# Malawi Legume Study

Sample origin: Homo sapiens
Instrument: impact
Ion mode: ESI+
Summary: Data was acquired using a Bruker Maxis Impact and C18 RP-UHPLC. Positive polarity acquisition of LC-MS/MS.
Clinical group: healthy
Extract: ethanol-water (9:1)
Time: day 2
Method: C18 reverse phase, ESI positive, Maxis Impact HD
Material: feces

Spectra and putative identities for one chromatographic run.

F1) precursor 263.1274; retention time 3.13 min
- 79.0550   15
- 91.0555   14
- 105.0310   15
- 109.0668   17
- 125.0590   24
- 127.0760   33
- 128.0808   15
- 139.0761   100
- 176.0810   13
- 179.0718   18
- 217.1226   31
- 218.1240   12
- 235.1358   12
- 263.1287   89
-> Composition C15H19O4+; not identified further.

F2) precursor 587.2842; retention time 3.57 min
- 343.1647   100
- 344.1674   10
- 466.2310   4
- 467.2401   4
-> C33H39N4O6+; most likely C33H38N4O6 as [M+H]+. No structure assigned.
Chance of each structure for C33H38N4O6 [M+H]+: 13% C=CC1=C(C)C(Cc2[nH]c(C=C3N=C(CC4NC(=O)C(C)=C4C=C)C(C)=C3CCC(=O)O)c(CCC(=O)O)c2C)NC1=O (in silico); 87% not listed

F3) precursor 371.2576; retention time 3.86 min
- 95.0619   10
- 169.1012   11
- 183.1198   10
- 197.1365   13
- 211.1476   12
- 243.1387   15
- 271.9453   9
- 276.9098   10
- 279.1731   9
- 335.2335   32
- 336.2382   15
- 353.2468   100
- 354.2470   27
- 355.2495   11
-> Composition C24H35O3+; not identified further.

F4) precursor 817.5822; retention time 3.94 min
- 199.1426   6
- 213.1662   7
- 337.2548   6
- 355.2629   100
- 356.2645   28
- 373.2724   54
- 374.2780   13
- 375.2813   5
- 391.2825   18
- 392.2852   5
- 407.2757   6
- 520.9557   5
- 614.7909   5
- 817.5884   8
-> Composition C48H81O10+; not identified further. Likely class: Steroids and steroid derivatives.
Chance of each structure for C24H40O5 [2M+H]+: 30% cholic acid, CC(CCC(=O)O)C1CCC2C3C(O)CC4CC(O)CCC4(C)C3CC(O)C12C; 70% not listed

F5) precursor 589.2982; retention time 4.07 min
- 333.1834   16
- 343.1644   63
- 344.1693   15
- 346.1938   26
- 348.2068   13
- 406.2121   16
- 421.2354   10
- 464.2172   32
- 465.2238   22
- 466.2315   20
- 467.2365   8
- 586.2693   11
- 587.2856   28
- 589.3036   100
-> C33H41N4O6+; most likely C33H40N4O6 as [M+H]+. No structure assigned. Likely class: Tetrapyrroles and derivatives.
Chance of each structure for C33H40N4O6 [M+H]+: 12% CC=C1C(=Cc2[nH]c(C=C3N=C(CC4NC(=O)C(CC)=C4C)C(C)=C3CCC(=O)O)c(CCC(=O)O)c2C)NC(=O)C1C (in silico); 88% not listed

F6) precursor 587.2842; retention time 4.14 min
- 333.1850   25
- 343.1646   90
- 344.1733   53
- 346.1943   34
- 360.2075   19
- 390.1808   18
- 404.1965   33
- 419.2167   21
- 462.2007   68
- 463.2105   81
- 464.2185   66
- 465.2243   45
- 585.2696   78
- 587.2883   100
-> C33H39N4O6+; most likely C33H38N4O6 as [M+H]+. No structure assigned. Likely class: Tetrapyrroles and derivatives.
Chance of each structure for C33H38N4O6 [M+H]+: 30% C=CC1=C(C)C(Cc2[nH]c(C=c3[nH]c(=CC4=NC(=O)C(C)C4=CC)c(C)c3CCC(=O)O)c(CCC(=O)O)c2C)NC1=O; 70% not listed

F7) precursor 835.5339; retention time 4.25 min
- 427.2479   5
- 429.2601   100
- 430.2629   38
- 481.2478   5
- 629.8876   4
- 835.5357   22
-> Composition C48H76NaO10+; not identified further. Likely class: Steroids and steroid derivatives.

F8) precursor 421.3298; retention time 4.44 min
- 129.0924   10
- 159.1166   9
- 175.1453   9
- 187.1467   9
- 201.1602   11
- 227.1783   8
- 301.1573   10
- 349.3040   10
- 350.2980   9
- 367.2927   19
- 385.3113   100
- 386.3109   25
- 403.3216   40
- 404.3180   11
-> Composition C26H45O4+; not identified further.
Chance of each structure for C26H44O4 [M+H]+: 16% Obeticholic acid, CCC1C(O)C2C3CCC(C(C)CCC(=O)O)C3(C)CCC2C2(C)CCC(O)CC12; 8% CCC1(O)CC2CC(O)CCC2(C)C2CCC3(C)C(C(C)CCC(=O)O)CCC3C21; 7% CC(CCCC(C)(C)O)C1CCC2C(=CC=C3CC(O)C(O)C(O)C3)CCCC21C; 69% not listed

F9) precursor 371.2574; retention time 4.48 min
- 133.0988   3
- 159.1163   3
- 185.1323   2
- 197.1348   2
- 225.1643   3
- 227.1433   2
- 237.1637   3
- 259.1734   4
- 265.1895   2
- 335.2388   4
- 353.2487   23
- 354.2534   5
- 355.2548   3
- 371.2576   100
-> Composition C24H35O3+; not identified further.

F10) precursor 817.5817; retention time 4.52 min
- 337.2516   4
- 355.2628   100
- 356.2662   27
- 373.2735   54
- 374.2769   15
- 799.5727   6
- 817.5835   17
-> Composition C48H81O10+; not identified further.
Chance of each structure for C24H40O5 [2M+H]+: 30% cholic acid, CC(CCC(=O)O)C1CCC2C3C(O)CC4CC(O)CCC4(C)C3CC(O)C12C; 70% not listed

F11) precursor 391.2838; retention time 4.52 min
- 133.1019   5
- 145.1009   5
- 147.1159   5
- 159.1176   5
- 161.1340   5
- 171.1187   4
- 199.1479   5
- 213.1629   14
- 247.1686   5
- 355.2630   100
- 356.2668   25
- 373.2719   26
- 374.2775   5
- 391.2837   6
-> [M+H-H2O]+, C24H40O5, C1(C(C)CCC(=O)O)CCC2C3C(O)CC4CC(O)CCC4(C)C3CC(O)C12C, cholic acid [level 2] Alternative with the same formula: CC(CCC(=O)O)C1CCC2(O)C3C(O)CC4CC(O)CCC4(C)C3CCC12C.

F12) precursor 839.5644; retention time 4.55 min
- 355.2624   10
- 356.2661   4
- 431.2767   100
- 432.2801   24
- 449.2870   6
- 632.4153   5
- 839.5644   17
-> Composition C48H80NaO10+; not identified further.

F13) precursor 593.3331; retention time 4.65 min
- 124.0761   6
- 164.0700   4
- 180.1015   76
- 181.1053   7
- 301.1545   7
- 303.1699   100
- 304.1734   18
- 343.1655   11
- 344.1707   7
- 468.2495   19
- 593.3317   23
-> C33H45N4O6+; most likely C33H44N4O6 as [M+H]+. No structure assigned.
Chance of each structure for C33H44N4O6 [M+H]+: 47% Urobilinogen, CCC1=C(C)C(Cc2[nH]c(Cc3[nH]c(CC4NC(=O)C(C)=C4CC)c(C)c3CCC(=O)O)c(CCC(=O)O)c2C)NC1=O; 14% CCC1=C(C)C(Cc2[nH]c(Cc3[nH]c(CC4NC(=O)C(CC)=C4C)c(C)c3CCC(=O)O)c(CCC(=O)O)c2C)NC1=O; 39% not listed

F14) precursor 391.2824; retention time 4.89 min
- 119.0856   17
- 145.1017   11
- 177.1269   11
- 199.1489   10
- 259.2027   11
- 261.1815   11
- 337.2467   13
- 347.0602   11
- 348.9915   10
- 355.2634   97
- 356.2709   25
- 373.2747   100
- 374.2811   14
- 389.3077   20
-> Composition C24H39O4+; not identified further.

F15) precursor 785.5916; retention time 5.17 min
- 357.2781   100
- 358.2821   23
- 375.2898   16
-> Composition C48H81O8+; not identified further.
Chance of each structure for C24H40O4 [2M+H]+: 30% ChenoDeoxyCholic acid, CC(CCC(=O)O)C1CCC2C3C(O)CC4CC(O)CCC4(C)C3CCC12C; 6% Hyodeoxycholic acid, CC(CCC(=O)O)C1CCC2C3CC(O)C4CC(O)CCC4(C)C3CCC12C; 64% not listed

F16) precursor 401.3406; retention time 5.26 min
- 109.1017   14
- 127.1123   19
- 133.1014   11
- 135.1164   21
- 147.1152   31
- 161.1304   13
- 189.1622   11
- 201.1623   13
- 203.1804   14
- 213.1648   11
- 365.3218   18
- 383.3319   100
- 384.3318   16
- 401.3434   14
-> Composition C27H45O2+; not identified further.
Chance of each structure: 21% 7alpha,25-dihydroxycholesterol, CC(CCCC(C)(C)O)C1CCC2C3C(O)C=C4CC(O)CCC4(C)C3CCC12C as [M+H-H2O]+; 13% alfacalcidol, C=C1C(=CC=C2CCCC3(C)C2CCC3C(C)CCCC(C)C)CC(O)CC1O as [M+H]+; 12% C=CCC(O)CCC(C)C1CCC2C3CC=C4CC(O)CCC4(C)C3CCC12C as [M+H]+; 6% 25-epoxycholesterol, CC(CCC1OC1(C)C)C1CCC2C3CC=C4CC(O)CCC4(C)C3CCC12C as [M+H]+; 6% 3beta-hydroxy-5-cholesten-26-al, CC(C=O)CCCC(C)C1CCC2C3CC=C4CC(O)CCC4(C)C3CCC12C as [M+H]+; 42% not listed

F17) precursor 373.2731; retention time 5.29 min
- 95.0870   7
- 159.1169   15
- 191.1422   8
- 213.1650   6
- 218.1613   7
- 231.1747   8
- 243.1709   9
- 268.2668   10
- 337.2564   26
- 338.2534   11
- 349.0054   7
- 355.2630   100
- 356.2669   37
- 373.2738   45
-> Composition C24H37O3+; not identified further.

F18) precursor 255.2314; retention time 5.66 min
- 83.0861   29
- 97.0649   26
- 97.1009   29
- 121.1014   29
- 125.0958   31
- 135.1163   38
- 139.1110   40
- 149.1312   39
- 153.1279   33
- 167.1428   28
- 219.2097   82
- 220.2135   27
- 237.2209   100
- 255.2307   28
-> Composition C16H31O2+; not identified further.

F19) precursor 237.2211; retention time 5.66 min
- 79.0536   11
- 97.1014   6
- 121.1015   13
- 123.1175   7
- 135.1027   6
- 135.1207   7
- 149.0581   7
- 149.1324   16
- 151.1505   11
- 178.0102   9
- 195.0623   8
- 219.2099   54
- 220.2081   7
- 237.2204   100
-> Composition C16H29O+; not identified further.
Chance of each structure for C16H28O [M+H]+: 7% Isobornyl cyclohexanol, CC1C2CC(CC2C2CCCC(O)C2)C1(C)C; 93% not listed

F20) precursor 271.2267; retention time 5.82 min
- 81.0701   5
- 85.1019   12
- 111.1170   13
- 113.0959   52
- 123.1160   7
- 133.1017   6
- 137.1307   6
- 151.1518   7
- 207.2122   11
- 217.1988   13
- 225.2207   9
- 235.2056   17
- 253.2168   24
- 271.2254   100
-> C16H31O3+; most likely C16H30O3 as [M+H]+. No structure assigned.
Chance of each structure for C16H30O3 [M+H]+: 27% 10-keto palmitic acid, CCCCCCC(=O)CCCCCCCCC(=O)O; 73% not listed

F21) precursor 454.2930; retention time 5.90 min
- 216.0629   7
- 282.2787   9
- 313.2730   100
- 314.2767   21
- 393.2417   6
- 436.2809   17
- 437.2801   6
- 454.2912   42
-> Lipid: LPE 16:0 (C21H44NO7P, [M+H]+).

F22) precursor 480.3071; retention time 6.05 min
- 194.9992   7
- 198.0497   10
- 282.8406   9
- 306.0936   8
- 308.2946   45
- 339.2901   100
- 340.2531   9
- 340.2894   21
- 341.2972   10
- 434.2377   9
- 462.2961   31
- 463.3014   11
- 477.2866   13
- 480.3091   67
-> Lipid: LPE 18:1 (C23H46NO7P, [M+H]+).

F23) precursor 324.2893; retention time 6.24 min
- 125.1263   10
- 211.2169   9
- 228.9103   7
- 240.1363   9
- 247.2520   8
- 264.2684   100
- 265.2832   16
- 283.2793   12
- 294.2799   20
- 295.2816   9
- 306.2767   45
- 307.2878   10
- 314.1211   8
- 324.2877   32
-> Composition C20H38NO2+; not identified further.

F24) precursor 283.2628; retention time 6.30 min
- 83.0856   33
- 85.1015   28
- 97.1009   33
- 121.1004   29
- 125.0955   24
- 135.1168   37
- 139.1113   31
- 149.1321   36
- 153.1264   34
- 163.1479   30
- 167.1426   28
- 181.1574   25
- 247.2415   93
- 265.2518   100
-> Composition C18H35O2+; not identified further.

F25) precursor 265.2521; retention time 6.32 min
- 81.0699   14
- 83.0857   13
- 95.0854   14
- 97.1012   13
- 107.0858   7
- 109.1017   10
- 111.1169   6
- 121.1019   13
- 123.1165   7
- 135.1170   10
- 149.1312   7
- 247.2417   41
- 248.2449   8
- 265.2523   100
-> Composition C18H33O+; not identified further. Likely class: Fatty Acyls.

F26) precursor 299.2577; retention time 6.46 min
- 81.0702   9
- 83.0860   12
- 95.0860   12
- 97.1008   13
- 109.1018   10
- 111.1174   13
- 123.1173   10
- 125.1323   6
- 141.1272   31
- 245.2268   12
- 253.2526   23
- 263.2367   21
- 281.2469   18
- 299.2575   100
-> Composition C18H35O3+; not identified further.

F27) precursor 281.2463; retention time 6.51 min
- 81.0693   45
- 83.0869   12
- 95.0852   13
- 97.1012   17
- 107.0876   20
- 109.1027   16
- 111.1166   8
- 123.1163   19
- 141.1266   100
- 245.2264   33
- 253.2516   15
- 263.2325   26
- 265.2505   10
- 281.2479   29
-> Composition C18H33O2+; not identified further.

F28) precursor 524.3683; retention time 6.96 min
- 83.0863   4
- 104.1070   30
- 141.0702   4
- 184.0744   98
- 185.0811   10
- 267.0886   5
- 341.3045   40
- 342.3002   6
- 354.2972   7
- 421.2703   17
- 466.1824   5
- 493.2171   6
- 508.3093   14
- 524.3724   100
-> [M+H]+ of LPC 18:0, C26H54NO7P (rule-based lipid annotation).

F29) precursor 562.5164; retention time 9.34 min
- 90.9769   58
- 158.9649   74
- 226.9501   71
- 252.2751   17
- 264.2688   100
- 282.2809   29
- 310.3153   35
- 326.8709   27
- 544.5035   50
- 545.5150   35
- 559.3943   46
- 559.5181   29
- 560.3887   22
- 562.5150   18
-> Fragments are those of a ceramide. Mass fits Cer 18:1;O2/18:2, C36H67NO3, as [M+H]+.

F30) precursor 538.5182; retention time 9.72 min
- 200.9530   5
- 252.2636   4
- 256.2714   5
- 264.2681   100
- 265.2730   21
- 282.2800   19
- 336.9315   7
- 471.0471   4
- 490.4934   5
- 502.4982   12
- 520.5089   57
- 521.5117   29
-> Fragments are those of a ceramide. Mass fits Cer 18:1;O2/16:0, C34H67NO3, as [M+H]+.

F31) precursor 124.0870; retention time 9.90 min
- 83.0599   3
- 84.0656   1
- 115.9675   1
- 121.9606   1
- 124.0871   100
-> Composition C6H10N3+; not identified further.
